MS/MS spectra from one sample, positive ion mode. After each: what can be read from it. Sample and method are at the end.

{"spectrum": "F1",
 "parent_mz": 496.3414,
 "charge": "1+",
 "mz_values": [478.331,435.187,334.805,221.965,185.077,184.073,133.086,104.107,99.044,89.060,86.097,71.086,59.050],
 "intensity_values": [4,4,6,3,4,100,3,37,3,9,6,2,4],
 "ion": ["","","","","","C5H15NO4P+","","C5H14NO+","","","C5H12N+","",""]}
Call: Fragments are those of a lysophosphatidylcholine. Mass fits LPC 16:0, C24H50NO7P, as [M+H]+. RT = 1413 s

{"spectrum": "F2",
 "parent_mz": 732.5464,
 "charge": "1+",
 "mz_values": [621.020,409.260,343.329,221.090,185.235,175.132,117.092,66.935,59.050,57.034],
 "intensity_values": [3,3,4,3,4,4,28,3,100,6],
 "ion": ["","","","","","","C6H13O2+","","C3H7O+","C3H5O+"]}
Call: Best structure, with high confidence: PPG (12), CC(O)COC(C)COC(C)COC(C)COC(C)COC(C)COC(C)COC(C)COC(C)COC(C)COC(C)COC(C)CO (C36H74O13, [M+NH4]+). Likely class: Organooxygen compounds. (p = 0.93). RT = 773 s.
Structure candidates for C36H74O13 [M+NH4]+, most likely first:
PPG (12), CC(O)COC(C)COC(C)COC(C)COC(C)COC(C)COC(C)COC(C)COC(C)COC(C)COC(C)COC(C)CO 0.93
none of these 0.07

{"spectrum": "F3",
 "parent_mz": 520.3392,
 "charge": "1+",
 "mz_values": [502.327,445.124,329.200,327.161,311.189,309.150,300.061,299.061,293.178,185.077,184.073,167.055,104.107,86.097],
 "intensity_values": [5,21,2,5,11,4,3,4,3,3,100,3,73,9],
 "ion": ["","","","","","","","","","","C5H15NO4P+","","C5H14NO+","C5H12N+"]}
Call: LPC 18:2, C26H50NO7P, [M+H]+; lysophosphatidylcholine by its class-specific fragments. RT = 1383 s

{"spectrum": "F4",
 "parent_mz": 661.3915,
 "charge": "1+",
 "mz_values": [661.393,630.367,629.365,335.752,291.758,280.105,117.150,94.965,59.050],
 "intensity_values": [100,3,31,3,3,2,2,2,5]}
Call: No confident match or formula. RT = 699 s

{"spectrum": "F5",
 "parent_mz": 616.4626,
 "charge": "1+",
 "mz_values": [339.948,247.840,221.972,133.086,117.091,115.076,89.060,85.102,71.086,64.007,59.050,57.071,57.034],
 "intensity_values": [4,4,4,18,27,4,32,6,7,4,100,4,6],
 "ion": ["","","","C6H13O3+","C6H13O2+","C6H11O2+","C4H9O2+","C6H13+","C5H11+","","C3H7O+","","C3H5O+"]}
Call: PPG (10), CC(O)COC(C)COC(C)COC(C)COC(C)COC(C)COC(C)COC(C)COC(C)COC(C)CO or a close isomer (C30H62O11, [M+NH4]+). (p = 0.96). RT = 866 s.
Structure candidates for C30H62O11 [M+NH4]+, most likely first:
PPG (10), CC(O)COC(C)COC(C)COC(C)COC(C)COC(C)COC(C)COC(C)COC(C)COC(C)CO 0.34
none of these 0.66

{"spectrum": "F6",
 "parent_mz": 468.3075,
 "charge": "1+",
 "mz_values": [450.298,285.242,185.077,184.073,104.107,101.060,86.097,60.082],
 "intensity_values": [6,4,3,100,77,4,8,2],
 "ion": ["C22H45NO6P+","C17H33O3+","","C5H15NO4P+","C5H14NO+","","C5H12N+",""]}
Call: Lipid: LPC 14:0 (C22H46NO7P, [M+H]+). RT = 960 s

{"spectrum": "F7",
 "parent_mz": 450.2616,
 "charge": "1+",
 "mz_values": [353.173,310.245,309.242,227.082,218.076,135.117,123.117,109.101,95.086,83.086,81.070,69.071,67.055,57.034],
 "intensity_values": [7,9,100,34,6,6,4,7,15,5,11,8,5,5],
 "ion": ["C15H30O7P+","","C19H33O3+","","","C10H15+","C9H15+","C8H13+","C7H11+","C6H11+","C6H9+","C5H9+","C5H7+","C3H5O+"]}
Call: lysophosphatidylethanolamine; LPE 16:2; C21H40NO7P; [M+H]+. Double-bond position and branching are not determined. RT = 848 s

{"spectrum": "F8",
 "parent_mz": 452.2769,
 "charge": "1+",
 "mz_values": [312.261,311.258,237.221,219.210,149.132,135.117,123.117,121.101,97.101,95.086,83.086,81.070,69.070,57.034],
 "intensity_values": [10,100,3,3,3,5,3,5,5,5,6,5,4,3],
 "ion": ["","C19H35O3+","","","","C10H15+","","C9H13+","C7H13+","C7H11+","C6H11+","C6H9+","C5H9+",""]}
Call: Level 3: LPE 16:1 | C21H42NO7P | [M+H]+. RT = 1047 s

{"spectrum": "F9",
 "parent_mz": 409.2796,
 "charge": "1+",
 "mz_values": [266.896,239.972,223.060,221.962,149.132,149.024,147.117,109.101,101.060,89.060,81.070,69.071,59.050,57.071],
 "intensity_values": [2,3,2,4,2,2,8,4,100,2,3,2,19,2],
 "ion": ["","","","","","","C11H15+","","C5H9O2+","","","","C3H7O+",""]}
Call: Composition C20H41O8+; not identified further. (p = 0.92). RT = 698 s.
Structure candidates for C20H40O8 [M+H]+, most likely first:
CC(=O)OCC(C)OCC(C)OCC(C)OCC(C)OCC(C)OCC(C)O (in silico) 0.11
CC(=O)OC(C)COC(C)COC(C)COC(C)COC(C)COC(C)CO (in silico) 0.08
none of these 0.81

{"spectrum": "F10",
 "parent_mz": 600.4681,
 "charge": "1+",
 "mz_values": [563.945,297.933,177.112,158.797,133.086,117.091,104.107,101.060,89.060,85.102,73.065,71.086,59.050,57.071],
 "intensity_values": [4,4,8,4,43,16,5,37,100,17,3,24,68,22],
 "ion": ["","","C8H17O4+","","C6H13O3+","C6H13O2+","","C5H9O2+","C4H9O2+","C6H13+","","C5H11+","C3H7O+","C4H9+"]}
Call: Polidocanol, CCCCCCCCCCCCOCCOCCOCCOCCOCCOCCOCCOCCOCCO or a close isomer (C30H62O10, [M+NH4]+). Likely class: Organooxygen compounds. (p = 0.99). RT = 1403 s.
Structure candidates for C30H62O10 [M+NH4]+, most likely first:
Polidocanol, CCCCCCCCCCCCOCCOCCOCCOCCOCCOCCOCCOCCOCCO 0.40
CCCCCCCCCCOCC(C)OCC(C)OCCOCCOCCOCCOCCOCCOCCO 0.34
none of these 0.26

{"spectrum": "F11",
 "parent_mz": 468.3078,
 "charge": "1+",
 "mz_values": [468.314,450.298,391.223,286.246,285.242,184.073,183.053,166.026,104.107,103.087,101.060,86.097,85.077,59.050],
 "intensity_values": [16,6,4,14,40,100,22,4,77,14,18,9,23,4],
 "ion": ["C22H47NO7P+ (precursor)","C22H45NO6P+","","","C17H33O3+","C5H15NO4P+","C8H9NO4+•","","C5H14NO+","","C5H9O2+","C5H12N+","",""]}
Call: LPC 14:0, C22H46NO7P, [M+H]+; lysophosphatidylcholine by its class-specific fragments. RT = 983 s

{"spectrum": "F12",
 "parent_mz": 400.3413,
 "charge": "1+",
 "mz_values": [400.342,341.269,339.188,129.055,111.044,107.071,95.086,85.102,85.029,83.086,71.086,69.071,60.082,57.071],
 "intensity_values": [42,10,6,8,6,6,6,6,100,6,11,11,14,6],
 "ion": ["C23H46NO4+ (precursor)","C20H37O4+","","C6H9O3+","C6H7O2+","C4H11O3+","C7H11+","C6H13+","C4H5O2+","C6H11+","C5H11+","C5H9+","C3H10N+","C4H9+"]}
Call: Fragments are those of a acylcarnitine. Mass fits CAR 16:0, C23H45NO4, as [M+H]+. The spectrum gives chain length, not branching or attachment site. RT = 1145 s

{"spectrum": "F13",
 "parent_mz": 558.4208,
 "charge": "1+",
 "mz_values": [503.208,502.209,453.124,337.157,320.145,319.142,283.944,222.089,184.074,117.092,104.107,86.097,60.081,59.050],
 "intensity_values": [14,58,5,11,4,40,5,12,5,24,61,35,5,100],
 "ion": ["","","","","","","","C12H14O4+•","","C6H13O2+","","","","C3H7O+"]}
Call: Composition C27H60NO10+; not identified further. (p = 0.97). RT = 1012 s

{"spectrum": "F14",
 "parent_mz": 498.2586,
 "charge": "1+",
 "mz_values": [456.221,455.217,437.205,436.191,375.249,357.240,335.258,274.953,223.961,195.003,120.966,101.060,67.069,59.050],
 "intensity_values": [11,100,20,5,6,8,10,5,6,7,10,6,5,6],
 "ion": ["","C21H37NaO7P+","","","","C21H34NaO3+","C21H35O3+","","","C3H9NaO6P+","","C5H9O2+","","C3H7O+"]}
Call: Lipid LPE 18:3 (C23H42NO7P, [M+Na]+); chains and positions are not fixed. (p = 0.91). RT = 1169 s

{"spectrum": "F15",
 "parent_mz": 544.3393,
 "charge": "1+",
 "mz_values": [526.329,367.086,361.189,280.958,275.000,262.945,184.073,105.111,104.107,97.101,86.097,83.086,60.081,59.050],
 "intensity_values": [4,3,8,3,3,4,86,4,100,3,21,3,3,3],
 "ion": ["","","","","","","C5H15NO4P+","","C5H14NO+","","C5H12N+","","",""]}
Call: LPC 20:4, C28H50NO7P, [M+H]+; lysophosphatidylcholine by its class-specific fragments. RT = 1336 s

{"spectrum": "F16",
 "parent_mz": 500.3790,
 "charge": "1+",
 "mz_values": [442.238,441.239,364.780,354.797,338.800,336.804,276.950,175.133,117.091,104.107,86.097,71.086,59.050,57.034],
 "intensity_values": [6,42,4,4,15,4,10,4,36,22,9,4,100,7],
 "ion": ["","","","","","","","","C6H13O2+","","","","C3H7O+","C3H5O+"]}
Call: Composition C24H54NO9+; not identified further. Likely class: Organooxygen compounds. (p = 0.94). RT = 1072 s

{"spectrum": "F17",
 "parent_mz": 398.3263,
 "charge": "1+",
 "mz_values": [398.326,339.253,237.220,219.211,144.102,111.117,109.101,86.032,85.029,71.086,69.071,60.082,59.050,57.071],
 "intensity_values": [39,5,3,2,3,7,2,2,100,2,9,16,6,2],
 "ion": ["C23H44NO4+ (precursor)","C20H35O4+","","","","C8H15+","","","C4H5O2+","","C5H9+","C3H10N+","C3H7O+",""]}
Call: acylcarnitine; CAR 16:1; C23H43NO4; [M+H]+. RT = 872 s

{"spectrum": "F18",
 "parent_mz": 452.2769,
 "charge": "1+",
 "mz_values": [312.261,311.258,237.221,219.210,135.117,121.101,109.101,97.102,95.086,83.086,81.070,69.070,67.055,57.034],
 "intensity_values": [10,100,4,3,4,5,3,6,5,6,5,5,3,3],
 "ion": ["","C19H35O3+","","","C10H15+","C9H13+","","C7H13+","C7H11+","C6H11+","C6H9+","C5H9+","",""]}
Call: Level 3: LPE 16:1 | C21H42NO7P | [M+H]+. Double-bond position and branching are not determined. RT = 1124 s

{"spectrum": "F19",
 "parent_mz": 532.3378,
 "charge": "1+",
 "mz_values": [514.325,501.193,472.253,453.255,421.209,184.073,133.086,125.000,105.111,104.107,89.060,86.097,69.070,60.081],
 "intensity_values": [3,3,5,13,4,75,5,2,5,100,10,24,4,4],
 "ion": ["","","","","","C5H15NO4P+","","","","C5H14NO+","","C5H12N+","","C3H10N+"]}
Call: Fragments are those of a lysophosphatidylcholine. Mass fits LPC 19:3, C27H50NO7P, as [M+H]+. Double-bond position and branching are not determined. RT = 1328 s

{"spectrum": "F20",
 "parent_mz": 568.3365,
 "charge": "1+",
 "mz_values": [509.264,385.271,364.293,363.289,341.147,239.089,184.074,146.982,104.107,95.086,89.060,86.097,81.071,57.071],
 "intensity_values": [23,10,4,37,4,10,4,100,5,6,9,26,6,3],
 "ion": ["C25H43NaO7P+","","","","","","","C2H5NaO4P+","C5H14NO+","C7H11+","","C5H12N+","C6H9+",""]}
Call: Lipid LPC 20:3 (C28H52NO7P, [M+Na]+); chains and positions are not fixed. (p = 0.90). RT = 1379 s

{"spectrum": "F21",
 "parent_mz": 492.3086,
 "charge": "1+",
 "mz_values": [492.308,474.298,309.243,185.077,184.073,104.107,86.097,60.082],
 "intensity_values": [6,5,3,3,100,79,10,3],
 "ion": ["C24H47NO7P+ (precursor)","C24H45NO6P+","","","C5H15NO4P+","C5H14NO+","C5H12N+",""]}
Call: Level 3: LPC 16:2 | C24H46NO7P | [M+H]+. RT = 860 s

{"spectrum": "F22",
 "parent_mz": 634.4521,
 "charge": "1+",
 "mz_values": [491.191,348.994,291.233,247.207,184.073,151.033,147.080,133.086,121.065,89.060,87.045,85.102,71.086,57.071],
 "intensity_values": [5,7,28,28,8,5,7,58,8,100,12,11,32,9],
 "ion": ["","","C19H31O2+","C17H27O+","","","C10H11O+","C6H13O3+","C8H9O+","C4H9O2+","C4H7O2+","C6H13+","C5H11+","C4H9+"]}
Call: Tentative: Nonoxynol-9 (C33H60O10, [M+NH4]+), CCCCCCCCCc1ccc(OCCOCCOCCOCCOCCOCCOCCOCCOCCO)cc1, or a close isomer. Class: Benzenoids > Phenol ethers. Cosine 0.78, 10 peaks. RT = 1253 s

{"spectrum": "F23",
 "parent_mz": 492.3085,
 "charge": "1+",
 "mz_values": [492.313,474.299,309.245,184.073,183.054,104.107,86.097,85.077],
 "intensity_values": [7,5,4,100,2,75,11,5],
 "ion": ["C24H47NO7P+ (precursor)","C24H45NO6P+","","C5H15NO4P+","","C5H14NO+","C5H12N+",""]}
Call: LPC 16:2, C24H46NO7P, [M+H]+; lysophosphatidylcholine by its class-specific fragments. RT = 886 s

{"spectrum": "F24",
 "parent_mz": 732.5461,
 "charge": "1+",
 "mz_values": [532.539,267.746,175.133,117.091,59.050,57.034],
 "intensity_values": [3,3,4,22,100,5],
 "ion": ["","","C9H19O3+","C6H13O2+","C3H7O+","C3H5O+"]}
Call: Best structure, with high confidence: PPG (12), CC(O)COC(C)COC(C)COC(C)COC(C)COC(C)COC(C)COC(C)COC(C)COC(C)COC(C)COC(C)CO (C36H74O13, [M+NH4]+). Likely class: Organooxygen compounds. (p = 0.94). RT = 806 s.
Structure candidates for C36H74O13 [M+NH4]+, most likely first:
PPG (12), CC(O)COC(C)COC(C)COC(C)COC(C)COC(C)COC(C)COC(C)COC(C)COC(C)COC(C)COC(C)CO 0.94
none of these 0.06

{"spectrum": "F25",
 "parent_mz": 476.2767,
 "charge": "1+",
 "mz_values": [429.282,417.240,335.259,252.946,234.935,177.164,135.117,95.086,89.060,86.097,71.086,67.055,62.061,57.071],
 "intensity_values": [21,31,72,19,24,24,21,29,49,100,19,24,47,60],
 "ion": ["","","C21H35O3+","","","C13H21+","C10H15+","C7H11+","C4H9O2+","","C5H11+","C5H7+","C2H8NO+","C4H9+"]}
Call: lysophosphatidylethanolamine; LPE 18:3; C23H42NO7P; [M+H]+. RT = 1028 s

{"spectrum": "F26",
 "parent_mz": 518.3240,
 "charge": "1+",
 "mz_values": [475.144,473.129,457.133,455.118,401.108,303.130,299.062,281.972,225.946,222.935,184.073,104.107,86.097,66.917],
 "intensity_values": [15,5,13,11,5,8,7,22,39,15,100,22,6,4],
 "ion": ["","","","","","","","","","","C5H15NO4P+","C5H14NO+","C5H12N+",""]}
Call: Lipid: LPC 18:3 (C26H48NO7P, [M+H]+). Double-bond position and branching are not determined. RT = 1062 s

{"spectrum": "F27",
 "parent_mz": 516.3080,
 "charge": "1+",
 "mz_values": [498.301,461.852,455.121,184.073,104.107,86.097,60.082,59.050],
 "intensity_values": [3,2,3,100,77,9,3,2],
 "ion": ["","","","C5H15NO4P+","C5H14NO+","C5H12N+","",""]}
Call: lysophosphatidylcholine; LPC 18:4; C26H46NO7P; [M+H]+. RT = 870 s

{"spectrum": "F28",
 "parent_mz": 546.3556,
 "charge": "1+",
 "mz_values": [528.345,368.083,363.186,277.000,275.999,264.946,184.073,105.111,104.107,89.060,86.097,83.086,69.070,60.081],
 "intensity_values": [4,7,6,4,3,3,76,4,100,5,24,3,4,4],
 "ion": ["","","","","","","C5H15NO4P+","","C5H14NO+","","C5H12N+","","C5H9+",""]}
Call: Level 3: LPC 20:3 | C28H52NO7P | [M+H]+. The chain is known only by its carbons and double bonds. RT = 1319 s

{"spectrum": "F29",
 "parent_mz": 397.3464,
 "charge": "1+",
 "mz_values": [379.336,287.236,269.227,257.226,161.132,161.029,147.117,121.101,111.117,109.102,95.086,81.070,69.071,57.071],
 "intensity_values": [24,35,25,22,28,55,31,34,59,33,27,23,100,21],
 "ion": ["C28H43+","","C20H29+","","C12H17+","","C11H15+","C9H13+","C8H15+","C8H13+","C7H11+","C6H9+","C5H9+","C4H9+"]}
Call: Composition C28H45O+; not identified further. Likely class: Steroids and steroid derivatives. (p = 1.00). RT = 1418 s

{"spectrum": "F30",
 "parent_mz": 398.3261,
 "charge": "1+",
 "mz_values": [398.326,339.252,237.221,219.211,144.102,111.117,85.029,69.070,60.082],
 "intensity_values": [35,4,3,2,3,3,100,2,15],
 "ion": ["C23H44NO4+ (precursor)","","","","","","C4H5O2+","","C3H10N+"]}
Call: acylcarnitine; CAR 16:1; C23H43NO4; [M+H]+. RT = 827 s

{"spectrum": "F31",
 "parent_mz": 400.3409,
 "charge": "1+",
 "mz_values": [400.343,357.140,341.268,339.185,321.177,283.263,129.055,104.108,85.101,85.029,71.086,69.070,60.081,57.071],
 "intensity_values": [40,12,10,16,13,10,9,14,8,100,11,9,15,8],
 "ion": ["C23H46NO4+ (precursor)","","","","","C18H35O2+","C6H9O3+","C5H14NO+","C6H13+","C4H5O2+","C5H11+","C5H9+","C3H10N+","C4H9+"]}
Call: [M+H]+ of CAR 16:0, C23H45NO4 (rule-based lipid annotation). The spectrum gives chain length, not branching or attachment site. RT = 1105 s

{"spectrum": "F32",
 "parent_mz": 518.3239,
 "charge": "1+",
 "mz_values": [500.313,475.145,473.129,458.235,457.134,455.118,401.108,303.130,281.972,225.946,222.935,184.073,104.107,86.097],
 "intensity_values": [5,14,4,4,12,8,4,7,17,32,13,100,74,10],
 "ion": ["C26H47NO6P+","","","","","","","","","","","C5H15NO4P+","C5H14NO+","C5H12N+"]}
Call: Fragments are those of a lysophosphatidylcholine. Mass fits LPC 18:3, C26H48NO7P, as [M+H]+. RT = 1134 s

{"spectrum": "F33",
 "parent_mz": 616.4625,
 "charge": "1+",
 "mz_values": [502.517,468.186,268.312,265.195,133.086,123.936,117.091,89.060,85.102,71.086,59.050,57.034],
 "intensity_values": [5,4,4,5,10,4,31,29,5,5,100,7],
 "ion": ["","","","C20H25+","C6H13O3+","","C6H13O2+","C4H9O2+","C6H13+","C5H11+","C3H7O+","C3H5O+"]}
Call: PPG (10), CC(O)COC(C)COC(C)COC(C)COC(C)COC(C)COC(C)COC(C)COC(C)COC(C)CO or a close isomer (C30H62O11, [M+NH4]+). Likely class: Organooxygen compounds. (p = 0.96). RT = 830 s.
Structure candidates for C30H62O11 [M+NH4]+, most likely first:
PPG (10), CC(O)COC(C)COC(C)COC(C)COC(C)COC(C)COC(C)COC(C)COC(C)COC(C)CO 0.34
none of these 0.66

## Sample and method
Organism: Bathymodiolus azoricus
Instrument: Q Exactive
Preparation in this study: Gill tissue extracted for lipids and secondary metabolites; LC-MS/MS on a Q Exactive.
Sample metadata: material: gill tissue
Dataset: Bathymodiolus comp
Accession: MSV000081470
